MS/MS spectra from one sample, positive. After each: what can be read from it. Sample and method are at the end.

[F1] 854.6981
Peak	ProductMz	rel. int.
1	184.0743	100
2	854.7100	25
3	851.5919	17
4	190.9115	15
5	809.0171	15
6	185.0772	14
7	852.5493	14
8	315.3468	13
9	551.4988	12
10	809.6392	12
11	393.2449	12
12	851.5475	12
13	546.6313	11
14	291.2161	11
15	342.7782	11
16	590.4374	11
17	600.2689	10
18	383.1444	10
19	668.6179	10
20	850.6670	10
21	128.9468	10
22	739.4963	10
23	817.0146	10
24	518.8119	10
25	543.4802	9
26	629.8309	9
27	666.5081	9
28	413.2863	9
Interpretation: Fragments: 809.6392 C48H90O7P+, 543.4802 C36H63O3+. Lipid: PC O-42:3 (C50H96NO7P, [M+H]+). Sum composition; the individual chains are not resolved. It comes off at 596 s.

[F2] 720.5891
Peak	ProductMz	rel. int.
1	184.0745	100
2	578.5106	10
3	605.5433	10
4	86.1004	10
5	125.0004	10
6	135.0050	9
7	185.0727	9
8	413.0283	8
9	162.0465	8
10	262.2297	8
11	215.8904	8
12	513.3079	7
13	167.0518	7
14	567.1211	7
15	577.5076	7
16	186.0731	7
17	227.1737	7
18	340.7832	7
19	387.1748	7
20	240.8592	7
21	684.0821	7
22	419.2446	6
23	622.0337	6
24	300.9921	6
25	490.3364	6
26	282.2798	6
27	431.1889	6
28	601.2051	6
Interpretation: Main product ions: 282.2798 C18H36NO+, 125.0004 C2H6O4P+. ether phosphatidylcholine; PC O-32:0; C40H82NO7P; [M+H]+. It comes off at 533 s.

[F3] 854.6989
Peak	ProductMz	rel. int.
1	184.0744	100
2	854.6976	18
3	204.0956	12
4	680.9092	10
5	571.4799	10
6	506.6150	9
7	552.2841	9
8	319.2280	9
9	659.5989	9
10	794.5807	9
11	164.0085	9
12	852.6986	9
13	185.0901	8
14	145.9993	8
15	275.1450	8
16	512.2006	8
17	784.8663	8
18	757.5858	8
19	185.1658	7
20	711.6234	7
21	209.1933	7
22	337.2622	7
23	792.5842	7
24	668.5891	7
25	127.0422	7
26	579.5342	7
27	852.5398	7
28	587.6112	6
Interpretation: Lipid: PC O-42:3 (C50H96NO7P, [M+H]+). It comes off at 492 s.

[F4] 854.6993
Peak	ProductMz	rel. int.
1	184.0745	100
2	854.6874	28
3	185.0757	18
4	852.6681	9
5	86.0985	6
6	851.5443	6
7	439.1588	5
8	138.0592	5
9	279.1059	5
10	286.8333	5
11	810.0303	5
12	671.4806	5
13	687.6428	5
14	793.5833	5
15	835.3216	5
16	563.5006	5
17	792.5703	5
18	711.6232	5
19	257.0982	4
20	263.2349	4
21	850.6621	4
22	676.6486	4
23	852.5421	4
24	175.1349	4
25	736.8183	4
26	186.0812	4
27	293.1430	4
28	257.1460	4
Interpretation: Peaks explained: 563.5006 C36H67O4+, 263.2349 C18H31O+. ether phosphatidylcholine; PC O-42:3; C50H96NO7P; [M+H]+. It comes off at 570 s.

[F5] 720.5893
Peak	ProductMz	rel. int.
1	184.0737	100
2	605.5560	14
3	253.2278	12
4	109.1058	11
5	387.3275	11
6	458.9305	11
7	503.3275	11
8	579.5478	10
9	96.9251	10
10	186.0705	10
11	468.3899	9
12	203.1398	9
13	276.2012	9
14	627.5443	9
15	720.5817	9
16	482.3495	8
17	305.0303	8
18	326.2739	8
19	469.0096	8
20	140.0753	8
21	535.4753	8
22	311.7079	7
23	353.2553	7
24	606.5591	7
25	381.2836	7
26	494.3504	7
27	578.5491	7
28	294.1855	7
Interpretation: Fragments: 387.3275 C26H43O2+, 184.0737 C5H15NO4P+. ether phosphatidylcholine; PC O-32:0; C40H82NO7P; [M+H]+. It comes off at 513 s.

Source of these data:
Acquired on: maXis
Sample: run type: blank
Data set: CF Strains ASM Media
